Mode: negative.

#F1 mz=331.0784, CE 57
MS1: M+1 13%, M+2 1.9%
S [>33%]: [87.009 [C3H3O3-]]
W [<8%]: [219.037 / 222.253 / 243.063 [C9H11N2O6-] / 297.143]
-> Best ion formula, uncertain: C12H15N2O9-. (p = 0.72). Observed at 305 s.

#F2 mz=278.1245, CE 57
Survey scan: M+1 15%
S [>33%]: [87.009 [C3H3O3-]]
W [<8%]: [91.113 / 202.037 / 275.201]
-> Ion formula C11H20NO7-; adduct and structure open. (p = 0.95). Observed at 309 s.

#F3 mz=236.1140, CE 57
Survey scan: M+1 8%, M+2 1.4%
S [>33%]: [87.009 [C3H3O3-]]
W [<8%]: [78.899 / 108.083 / 151.155]
-> Ion formula C9H18NO6-; adduct and structure open. (p = 0.95). Observed at 313 s.

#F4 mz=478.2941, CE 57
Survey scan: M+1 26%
S [>33%]: [281.248 [C18H33O2-] / 478.295 [C23H45NO7P- precursor]]
M [8-33%]: [78.959 [O3P-] / 253.217 [C16H29O2-]]
W [<8%]: [54.042 / 168.060 / 387.774]
-> Ion formula C23H45NO7P-; adduct and structure open. Class: Glycerophospholipids. (p = 1.00). Observed at 321 s.

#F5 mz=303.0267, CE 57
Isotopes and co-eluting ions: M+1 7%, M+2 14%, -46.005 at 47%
S [>33%]: [68.996 [CF3-] / 112.985 [C2F3O2-]]
M [8-33%]: [104.923 / 127.834]
-> Ion formula C8H10F3N2O5S-; adduct and structure open. This ion alone may not settle the call. (p = 0.98). Observed at 324 s.

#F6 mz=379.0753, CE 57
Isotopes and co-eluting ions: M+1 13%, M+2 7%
S [>33%]: [155.046 [C6H7N2O3-] / 189.034 [C6H9N2O3S-]]
M [8-33%]: [74.025 [C2H4NO2-] / 99.056 [C4H7N2O-] / 143.046 [C5H7N2O3-]]
W [<8%]: [64.960 / 70.030 [C3H4NO-] / 83.994 / 111.056 [C5H7N2O-] / 232.995]
-> Ion formula C12H19N4O6S2-; adduct and structure open. Class: Carboxylic acids and derivatives. (p = 0.95). Observed at 326 s.

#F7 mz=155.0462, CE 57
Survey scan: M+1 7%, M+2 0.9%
S [>33%]: [70.030 [C3H4NO-] / 96.033 [C4H4N2O-•] / 111.056 [C5H7N2O-] / 155.046 [C6H7N2O3- precursor]]
M [8-33%]: [81.046 [C4H5N2-] / 87.009 [C3H3O3-] / 93.046 [C5H5N2-] / 94.030 [C5H4NO-] / 109.041 [C5H5N2O-]]
W [<8%]: [84.045 [C4H6NO-] / 95.025 [C4H3N2O-] / 111.894]
-> Ion formula C6H7N2O3-; adduct and structure open. (p = 1.00). Observed at 326 s.

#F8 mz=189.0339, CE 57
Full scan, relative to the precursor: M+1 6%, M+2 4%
S [>33%]: [74.025 [C2H4NO2-] / 143.046 [C5H7N2O3-] / 155.046 [C6H7N2O3-]]
M [8-33%]: [70.030 [C3H4NO-] / 96.033 [C4H4N2O-•] / 99.056 [C4H7N2O-] / 111.056 [C5H7N2O-] / 189.034 [C6H9N2O3S- precursor]]
W [<8%]: [95.025 / 109.041]
-> Ion formula C6H9N2O3S-; adduct and structure open. Class: Carboxylic acids and derivatives. (p = 1.00). Observed at 327 s.

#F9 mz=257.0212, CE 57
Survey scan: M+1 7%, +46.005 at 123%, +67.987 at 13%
S [>33%]: [155.046 [C6H7N2O3-] / 189.033 [C6H9N2O3S-]]
M [8-33%]: [74.025 [C2H4NO2-] / 99.056 [C4H7N2O-] / 111.056 [C5H7N2O-] / 143.046 [C5H7N2O3-] / 220.845 / 221.841 / 257.022 [C7H10N2NaO5S- precursor]]
W [<8%]: [104.996 [C4H2NaO2-]]
-> C7H10N2NaO5S-; most likely C6H10N2O3S as [M-H+HCOONa]-. No structure assigned. This ion alone may not settle the call. (p = 0.90). Observed at 329 s.

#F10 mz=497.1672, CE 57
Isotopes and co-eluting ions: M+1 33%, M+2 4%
S [>33%]: [171.983 [C6H4O4S-•] / 497.167 [C24H33O7S2- precursor]]
M [8-33%]: [79.957 / 93.034 [C6H5O-] / 108.022 [C6H4O2-•]]
W [<8%]: [53.924 / 60.034 / 69.006 / 77.917 / 132.001 / 172.991 [C6H5O4S-] / 270.920 / 417.208 / 461.778]
-> C24H33O7S2-; most likely C24H34O7S2 as [M-H]-. No structure assigned. Class: Benzene and substituted derivatives. (p = 0.99). Observed at 334 s.
Candidates for C24H34O7S2 [M-H]-, with the chance of each: 4-dodecyl-2-(4-sulfophenoxy)benzenesulfonic acid, CCCCCCCCCCCCc1ccc(S(=O)(=O)O)c(Oc2ccc(S(=O)(=O)O)cc2)c1, p=22% | 2-dodecyl-4-(4-sulfophenoxy)benzenesulfonic acid, CCCCCCCCCCCCc1cc(Oc2ccc(S(=O)(=O)O)cc2)ccc1S(=O)(=O)O, p=7% | 2-dodecyl-6-(4-sulfophenoxy)benzenesulfonic acid, CCCCCCCCCCCCc1cccc(Oc2ccc(S(=O)(=O)O)cc2)c1S(=O)(=O)O, p=7% | 2-dodecyl-3-(2-sulfophenoxy)benzenesulfonic acid, CCCCCCCCCCCCc1c(Oc2ccccc2S(=O)(=O)O)cccc1S(=O)(=O)O, p=5% | 5-dodecyl-2-(4-sulfophenoxy)benzenesulfonic acid, CCCCCCCCCCCCc1ccc(Oc2ccc(S(=O)(=O)O)cc2)c(S(=O)(=O)O)c1, p=4% | none of these, p=55%

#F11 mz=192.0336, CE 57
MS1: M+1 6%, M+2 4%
S [>33%]: [114.056 [C5H8NO2-]]
M [8-33%]: [71.014 [C3H3O2-] / 192.035 [C6H10NO4S- precursor]]
W [<8%]: [103.950 / 105.001 / 158.046 [C6H8NO4-]]
-> C6H10NO4S-; most likely C6H11NO4S as [M-H]-. No structure assigned. (p = 1.00). Observed at 344 s.
Candidates for C6H11NO4S [M-H]-, with the chance of each: 2-(1-carboxyethylamino)-3-sulfanylpropanoic acid, CC(NC(CS)C(=O)O)C(=O)O, p=16% | 2-(2-sulfanylethylamino)butanedioic acid, O=C(O)CC(NCCS)C(=O)O, p=5% | none of these, p=79%

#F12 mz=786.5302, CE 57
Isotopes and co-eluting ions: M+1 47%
S [>33%]: [78.959 [O3P-] / 699.498 [C39H72O8P-]]
M [8-33%]: [152.996 [C3H6O5P-] / 279.233 [C18H31O2-] / 281.248 [C18H33O2-] / 283.265 [C18H35O2-] / 417.243 [C28H33O3-] / 419.258 [C28H35O3-] / 786.531 [C42H77NO10P- precursor]]
W [<8%]: [96.969 [H2O4P-] / 415.225 / 535.086 / 569.964]
-> Fragments are those of a phosphatidylserine. Mass fits PS 18:1_18:1, C42H78NO10P, as [M-H]-. Chain lengths come from the fragments; sn-positions and double-bond positions are open. Observed at 348 s.

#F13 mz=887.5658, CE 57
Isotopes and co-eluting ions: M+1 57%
S [>33%]: [78.959 [O3P-]]
M [8-33%]: [96.969 [H2O4P-] / 152.996 [C3H6O5P-] / 241.012 [C6H10O8P-] / 283.264 [C18H35O2-]]
W [<8%]: [223.002 / 302.688 / 305.249 [C20H33O2-] / 419.257 / 581.314 / 887.560 [C47H84O13P- precursor]]
-> C47H84O13P-; most likely C47H85O13P as [M-H]-. No structure assigned. Class: Glycerophospholipids. (p = 0.98). Observed at 348 s.

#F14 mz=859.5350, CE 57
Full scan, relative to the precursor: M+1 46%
S [>33%]: [78.959 [O3P-]]
M [8-33%]: [96.969 [H2O4P-] / 152.995 [C3H6O5P-] / 241.012 [C6H10O8P-] / 255.232 [C16H31O2-]]
W [<8%]: [78.927 / 237.749 / 277.216 / 279.233 / 279.344 / 281.248 [C18H33O2-] / 283.263 [C18H35O2-] / 302.710 / 305.248 [C20H33O2-] / 391.227 / 859.537 [C45H80O13P- precursor]]
-> [M-H]- of PI 36:3, C45H81O13P. (p = 0.98). Observed at 350 s.

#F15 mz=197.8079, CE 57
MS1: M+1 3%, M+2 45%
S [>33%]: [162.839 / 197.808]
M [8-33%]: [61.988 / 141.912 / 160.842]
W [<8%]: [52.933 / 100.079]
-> Unassigned. Observed at 358 s.

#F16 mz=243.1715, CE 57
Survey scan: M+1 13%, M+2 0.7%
S [>33%]: [243.171 [C12H23N2O3- precursor]]
M [8-33%]: [130.087 [C6H12NO2-] / 199.182 [C11H23N2O-]]
W [<8%]: [66.035 [C4H4N-] / 76.899 / 82.066 [C5H8N-] / 94.870 / 112.077 / 129.103 [C6H13N2O-] / 141.103 / 144.820 / 182.155 [C11H20NO-] / 220.191]
-> Ion formula C12H23N2O3-; adduct and structure open. (p = 1.00). Observed at 362 s.

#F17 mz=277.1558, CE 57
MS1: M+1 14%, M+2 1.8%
S [>33%]: [129.103 [C6H13N2O-] / 277.156 [C15H21N2O3- precursor]]
M [8-33%]: [147.045 [C9H7O2-] / 164.072 [C9H10NO2-]]
W [<8%]: [112.077 [C6H10NO-] / 146.058 / 186.774 / 192.195 / 192.989 / 233.165 [C14H21N2O-]]
-> Ion formula C15H21N2O3-; adduct and structure open. Class: Carboxylic acids and derivatives. (p = 1.00). Observed at 372 s.

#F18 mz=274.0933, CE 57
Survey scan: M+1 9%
S [>33%]: [89.024 [C3H5O3-] / 274.093 [C11H16NO7- precursor]]
W [<8%]: [58.030 [C2H4NO-] / 145.105]
-> C11H16NO7-; most likely C11H17NO7 as [M-H]-. No structure assigned. (p = 0.93). Observed at 374 s.
Candidates for C11H17NO7 [M-H]-, with the chance of each: CC(O)=NC1C2OCC(O2)C(O)C1OC(C)C(=O)O, p=41% | CC(=O)NC1C2COC(O2)C(O)C1OC(C)C(=O)O, p=9% | none of these, p=50%

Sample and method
Organism or sample type: Homo sapiens; Rickettsia parkeri
Instrument: Thermo Q Exactive HF hybrid Orbitrap
Study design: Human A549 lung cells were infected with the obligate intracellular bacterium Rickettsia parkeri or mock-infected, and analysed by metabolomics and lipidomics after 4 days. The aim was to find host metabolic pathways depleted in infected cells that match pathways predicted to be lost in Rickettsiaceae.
This injection: time: 4 days; material: A549 cells; treatment: Rickettsia parkeri infection; strain: A549; genotype: Rickettsia parkeri & human
Dataset: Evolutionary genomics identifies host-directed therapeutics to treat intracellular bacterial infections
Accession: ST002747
